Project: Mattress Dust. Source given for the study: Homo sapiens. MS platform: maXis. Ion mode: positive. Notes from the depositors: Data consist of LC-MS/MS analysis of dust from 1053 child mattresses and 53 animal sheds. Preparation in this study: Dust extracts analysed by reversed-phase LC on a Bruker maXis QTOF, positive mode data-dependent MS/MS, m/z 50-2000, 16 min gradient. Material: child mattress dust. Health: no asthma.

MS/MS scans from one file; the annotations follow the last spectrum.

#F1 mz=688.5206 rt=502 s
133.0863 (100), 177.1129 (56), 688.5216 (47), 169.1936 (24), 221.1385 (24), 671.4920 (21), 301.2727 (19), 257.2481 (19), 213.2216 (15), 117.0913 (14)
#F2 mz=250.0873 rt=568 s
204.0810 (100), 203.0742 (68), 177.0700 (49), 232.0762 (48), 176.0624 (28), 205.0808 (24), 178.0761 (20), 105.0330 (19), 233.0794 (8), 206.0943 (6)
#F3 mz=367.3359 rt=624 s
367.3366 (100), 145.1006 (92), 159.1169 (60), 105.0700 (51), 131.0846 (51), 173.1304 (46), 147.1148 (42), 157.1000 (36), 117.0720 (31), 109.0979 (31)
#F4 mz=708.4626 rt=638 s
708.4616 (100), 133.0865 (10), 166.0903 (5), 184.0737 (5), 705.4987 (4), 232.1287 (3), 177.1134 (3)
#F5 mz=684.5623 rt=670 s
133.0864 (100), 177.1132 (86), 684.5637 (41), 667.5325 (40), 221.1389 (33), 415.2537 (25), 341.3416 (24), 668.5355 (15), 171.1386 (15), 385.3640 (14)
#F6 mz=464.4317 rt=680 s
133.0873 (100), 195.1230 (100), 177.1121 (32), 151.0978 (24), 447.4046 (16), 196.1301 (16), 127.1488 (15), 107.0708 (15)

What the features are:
F1 (688.5206): Level 3: related to the [M+NH4]+ ion of Polidocanol, CCCCCCCCCCCCOCCOCCOCCOCCOCCOCCOCCOCCOCCO, with +C4H8O2 (+88.0524 Da). Ion C34H74NO12+, neutral C34H70O12. The formula is firmer than the structure.
Assigned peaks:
  m/z 117.0913 C6H13O2+
  m/z 169.1936 C12H25+
  m/z 177.1129 C8H17O4+
  m/z 213.2216 C14H29O+
  m/z 221.1385 C10H21O5+
  m/z 257.2481 C16H33O2+
  m/z 301.2727 C18H37O3+
  m/z 671.4920 C34H71O12+ (loss of NH3)
  m/z 688.5216 precursor
F2 (250.0873): Level 3: C16H11NO2 | [M+H]+ | 2-Cyano-3,3-diphenylacrylic acid or isomer | N#CC(C(=O)O)=C(c1ccccc1)c1ccccc1.
Assigned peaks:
  m/z 105.0330 C7H5O+
  m/z 177.0700 C14H9+ (loss of C2H3NO2)
  m/z 204.0810 C15H10N+ (loss of CH2O2)
  m/z 232.0762 C16H10NO+ (loss of H2O)
F3 (367.3359): Composition C27H43+; not identified further.
Assigned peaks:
  m/z 105.0700 C8H9+
  m/z 131.0846 C10H11+
  m/z 145.1006 C11H13+
  m/z 147.1148 C11H15+
  m/z 157.1000 C12H13+
  m/z 159.1169 C12H15+
  m/z 173.1304 C13H17+
  m/z 367.3366 precursor
F4 (708.4626): Precursor ion composition C39H67NO8P+; no structure assigned.
F5 (684.5623): Ion C36H78NO10+, likely [M+NH4]+ of C36H74O10; structure open.
Assigned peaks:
  m/z 171.1386 C10H19O2+
  m/z 341.3416 C22H45O2+
  m/z 415.2537 C18H39O10+
  m/z 667.5325 C36H75O10+ (loss of NH3)
  m/z 684.5637 precursor
Possible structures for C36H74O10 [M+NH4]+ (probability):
  CCCCCCCCCCCCCCCCCCOCCOCCOCCOCCOCCOCCOCCOCCOCCO: 0.50
  other: 0.50
F6 (464.4317): Ion C26H58NO5+, likely [M+NH4]+ of C26H54O5; structure open. Likely class: Organooxygen compounds.
Assigned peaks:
  m/z 107.0708 C4H11O3+
  m/z 127.1488 C9H19+
  m/z 151.0978 C6H15O4+
  m/z 195.1230 C8H19O5+
  m/z 447.4046 C26H55O5+ (loss of NH3)
Possible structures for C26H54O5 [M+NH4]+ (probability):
  2-[2-[2-(2-octadecoxyethoxy)ethoxy]ethoxy]ethanol, CCCCCCCCCCCCCCCCCCOCCOCCOCCOCCO: 0.44
  other: 0.56
